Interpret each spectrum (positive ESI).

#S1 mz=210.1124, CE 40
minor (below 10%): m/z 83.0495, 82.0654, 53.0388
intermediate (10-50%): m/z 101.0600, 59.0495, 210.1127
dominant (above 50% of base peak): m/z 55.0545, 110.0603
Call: Peaks explained: 110.0603 C6H8NO+, 101.0600 C5H9O2+, 59.0495 C3H7O+, 55.0545 C4H7+. Composition C11H16NO3+; not identified further. Elutes at 131 s.
Possible structures for C11H15NO3 [M+H]+ (probability): 6% 5-(4-methyl-2-oxo-1-pyridinyl)pentanoic acid, Cc1ccn(CCCCC(=O)O)c(=O)c1 | 4% 5-(3-methyl-2-oxo-1-pyridinyl)pentanoic acid, Cc1cccn(CCCCC(=O)O)c1=O | 90% other

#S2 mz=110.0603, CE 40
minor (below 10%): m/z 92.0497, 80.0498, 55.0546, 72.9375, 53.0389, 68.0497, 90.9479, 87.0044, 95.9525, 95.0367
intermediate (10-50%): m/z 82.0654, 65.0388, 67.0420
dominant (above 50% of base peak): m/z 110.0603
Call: Fragments: 92.0497 C6H6N+, 82.0654 C5H8N+, 80.0498 C5H6N+, 65.0388 C5H5+, 55.0546 C4H7+, 53.0389 C4H5+. Composition C6H8NO+; not identified further. Elutes at 121 s.

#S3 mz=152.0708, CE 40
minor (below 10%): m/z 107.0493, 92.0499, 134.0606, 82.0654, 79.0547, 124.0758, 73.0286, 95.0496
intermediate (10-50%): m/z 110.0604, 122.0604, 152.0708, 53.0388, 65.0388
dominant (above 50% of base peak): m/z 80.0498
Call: Fragments: 122.0604 C7H8NO+, 110.0604 C6H8NO+, 107.0493 C7H7O+, 80.0498 C5H6N+, 65.0388 C5H5+, 53.0388 C4H5+. Composition C8H10NO2+; not identified further. Elutes at 142 s.
Possible structures for C8H11NO3 [M+H-H2O]+ (probability): 18% 1-(2-hydroxyethyl)-5-(hydroxymethyl)pyrrole-2-carbaldehyde, O=Cc1ccc(CO)n1CCO | 5% O=C(O)CCn1cccc1CO (in silico) | 3% O=C(O)CCN1C2C=CC(O)C21 | 74% other

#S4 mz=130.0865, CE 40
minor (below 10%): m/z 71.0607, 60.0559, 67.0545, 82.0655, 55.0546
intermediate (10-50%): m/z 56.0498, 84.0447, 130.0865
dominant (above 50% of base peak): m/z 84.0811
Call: Assigned ions: 84.0811 C5H10N+, 84.0447 C4H6NO+, 56.0498 C3H6N+. Likely formula C6H11NO2 ([M+H]+, ion C6H12NO2+). Likely class: Carboxylic acids and derivatives. Elutes at 120 s.
Possible structures for C6H11NO2 [M+H]+ (probability): 38% Pipecolic acid, O=C(O)C1CCCCN1 | 4% cycloleucine, NC1(C(=O)O)CCCC1 | 4% N-Methyl-L-proline, CN1CCCC1C(=O)O | 54% other

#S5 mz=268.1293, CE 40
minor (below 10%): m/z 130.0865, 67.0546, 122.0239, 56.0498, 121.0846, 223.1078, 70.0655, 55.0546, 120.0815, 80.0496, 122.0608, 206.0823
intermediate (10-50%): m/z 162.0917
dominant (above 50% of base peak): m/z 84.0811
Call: Assigned ions: 162.0917 C10H12NO+, 130.0865 C6H12NO2+, 122.0239 C6H4NO2+, 84.0811 C5H10N+, 67.0546 C5H7+, 56.0498 C3H6N+. Ion formula probably C12H18N3O4+. Likely class: Carboxylic acids and derivatives. Elutes at 133 s.

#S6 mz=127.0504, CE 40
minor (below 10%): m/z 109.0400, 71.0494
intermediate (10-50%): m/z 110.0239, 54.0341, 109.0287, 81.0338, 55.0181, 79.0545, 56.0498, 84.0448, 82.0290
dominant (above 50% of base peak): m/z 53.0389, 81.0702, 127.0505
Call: Fragments: 110.0239 C5H4NO2+, 54.0341 C3H4N+, 53.0389 C4H5+. Composition C5H7N2O2+; not identified further. Elutes at 134 s.

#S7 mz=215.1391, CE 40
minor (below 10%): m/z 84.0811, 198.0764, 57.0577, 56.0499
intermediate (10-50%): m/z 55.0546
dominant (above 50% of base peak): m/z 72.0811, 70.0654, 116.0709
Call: Peaks explained: 116.0709 C5H10NO2+, 84.0811 C5H10N+, 72.0811 C4H10N+, 70.0654 C4H8N+, 55.0546 C4H7+. Tentative: Valylproline (C10H18N2O3, [M+H]+), CC(C)C(N)C(=O)N1CCCC1C(=O)O, or a close isomer. Class: Organic acids and derivatives / Carboxylic acids and derivatives. Elutes at 137 s.

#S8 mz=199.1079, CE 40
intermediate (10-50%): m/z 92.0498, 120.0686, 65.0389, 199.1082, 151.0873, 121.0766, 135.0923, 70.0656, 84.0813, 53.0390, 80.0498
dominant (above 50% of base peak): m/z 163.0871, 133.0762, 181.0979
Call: Fragment formulas: 181.0979 C9H13N2O2+, 163.0871 C9H11N2O+, 133.0762 C8H9N2+. Likely formula C9H14N2O3 ([M+H]+, ion C9H15N2O3+). Elutes at 127 s.
Possible structures for C9H14N2O3 [M+H]+ (probability): 26% 2-Methyl-3-(2',3',4'-trihydroxybutyl)pyrazine, Cc1nccnc1CC(O)C(O)CO | 8% OCCc1cnc(CCO)c(CO)n1 (in silico) | 66% other

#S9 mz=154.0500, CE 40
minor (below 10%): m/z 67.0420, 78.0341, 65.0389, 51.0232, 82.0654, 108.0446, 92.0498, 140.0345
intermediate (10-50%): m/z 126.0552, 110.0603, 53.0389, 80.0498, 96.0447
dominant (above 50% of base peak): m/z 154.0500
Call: Fragments: 126.0552 C6H8NO2+, 110.0603 C6H8NO+, 53.0389 C4H5+. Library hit: 1-Methyl-6-oxo-1,6-dihydropyridine-3-carboxylic acid; C7H7NO3; [M+H]+; Cn1cc(C(=O)O)ccc1=O. A positional isomer or stereoisomer could give the same spectrum. (Organoheterocyclic compounds / Pyridines and derivatives). Elutes at 136 s.

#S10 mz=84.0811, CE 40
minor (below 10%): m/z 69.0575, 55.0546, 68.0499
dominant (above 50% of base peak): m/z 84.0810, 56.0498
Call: Fragments: 68.0499 C4H6N+, 56.0498 C3H6N+, 55.0546 C4H7+. Composition C5H10N+; not identified further. Elutes at 121 s.

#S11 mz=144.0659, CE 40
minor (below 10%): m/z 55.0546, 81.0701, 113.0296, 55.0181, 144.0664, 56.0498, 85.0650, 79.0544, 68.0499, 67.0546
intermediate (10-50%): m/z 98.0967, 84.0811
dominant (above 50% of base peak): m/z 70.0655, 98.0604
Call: Peaks explained: 98.0604 C5H8NO+, 70.0655 C4H8N+, 55.0546 C4H7+, 55.0181 C3H3O+. Composition C6H10NO3+; not identified further. Elutes at 128 s.

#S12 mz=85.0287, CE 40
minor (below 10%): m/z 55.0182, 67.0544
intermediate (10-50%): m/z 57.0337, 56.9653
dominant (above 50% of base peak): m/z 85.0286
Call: Assigned ions: 57.0337 C3H5O+, 55.0182 C3H3O+. Composition C4H5O2+; not identified further. Elutes at 130 s.

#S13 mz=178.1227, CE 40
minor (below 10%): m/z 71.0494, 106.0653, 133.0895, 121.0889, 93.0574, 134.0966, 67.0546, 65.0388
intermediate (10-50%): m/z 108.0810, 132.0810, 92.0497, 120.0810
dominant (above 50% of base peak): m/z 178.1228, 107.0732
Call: Fragments: 132.0810 C9H10N+, 108.0810 C7H10N+, 92.0497 C6H6N+. Composition C11H16NO+; not identified further. Likely class: Pyridines and derivatives. Elutes at 137 s.

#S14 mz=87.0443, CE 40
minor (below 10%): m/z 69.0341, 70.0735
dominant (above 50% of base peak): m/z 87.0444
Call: Composition C4H7O2+; not identified further. May be an in-source fragment. Elutes at 115 s.

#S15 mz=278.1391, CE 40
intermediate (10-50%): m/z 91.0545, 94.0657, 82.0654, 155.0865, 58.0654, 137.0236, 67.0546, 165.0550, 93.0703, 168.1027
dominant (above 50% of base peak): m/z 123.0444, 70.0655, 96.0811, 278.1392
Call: Peaks explained: 123.0444 C7H7O2+, 96.0811 C6H10N+, 91.0545 C7H7+, 70.0655 C4H8N+. Composition C15H20NO4+; not identified further. Elutes at 128 s.

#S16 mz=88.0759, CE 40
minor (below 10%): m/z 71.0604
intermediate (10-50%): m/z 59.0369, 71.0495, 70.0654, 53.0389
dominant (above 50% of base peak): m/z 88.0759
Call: Assigned ions: 71.0495 C4H7O+, 70.0654 C4H8N+. Likely formula C4H9NO ([M+H]+, ion C4H10NO+). Elutes at 130 s.
Possible structures for C4H9NO [M+H]+ (probability): 43% Butyramide, CCCC(N)=O | 57% other

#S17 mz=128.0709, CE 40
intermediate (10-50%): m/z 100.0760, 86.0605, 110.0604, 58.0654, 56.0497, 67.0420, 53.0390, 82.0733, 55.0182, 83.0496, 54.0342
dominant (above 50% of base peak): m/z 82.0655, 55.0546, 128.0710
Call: Composition C6H10NO2+; not identified further. Elutes at 123 s.

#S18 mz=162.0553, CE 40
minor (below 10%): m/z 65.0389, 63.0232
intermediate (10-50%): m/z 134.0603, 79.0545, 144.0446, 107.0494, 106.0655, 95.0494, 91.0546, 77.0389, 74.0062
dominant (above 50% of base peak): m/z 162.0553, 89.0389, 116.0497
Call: Peaks explained: 134.0603 C8H8NO+, 116.0497 C8H6N+, 89.0389 C7H5+. Likely formula C9H7NO2 ([M+H]+, ion C9H8NO2+). Elutes at 124 s.

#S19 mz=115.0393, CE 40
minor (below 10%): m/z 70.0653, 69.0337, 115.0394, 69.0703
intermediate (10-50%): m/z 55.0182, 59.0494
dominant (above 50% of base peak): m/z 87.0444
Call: Assigned ions: 87.0444 C4H7O2+, 59.0494 C3H7O+, 55.0182 C3H3O+. Composition C5H7O3+; not identified further. Elutes at 116 s.

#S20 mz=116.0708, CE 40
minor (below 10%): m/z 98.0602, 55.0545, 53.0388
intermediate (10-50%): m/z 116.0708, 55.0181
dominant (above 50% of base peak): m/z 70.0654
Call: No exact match. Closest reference: 5-aminolevulinic acid, NCC(=O)CCC(=O)O ([M+H]+ 132.0655), shifted by -15.9949 (-O). That gives C5H9NO2 ([M+H]+). The scaffold is a hypothesis. Elutes at 136 s.

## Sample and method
Species: Homo sapiens
Instrument: Thermo Fusion Tribrid Orbitrap
Material: feces
Extract: 80% methanol with 0.1% formic acid
Run details: chromatography: Reversed phase; BEH C18 column (2.1 × 100 mm, 1.7 µm particle size; ); treatment: defined diet
Study: Global profiling for human feces
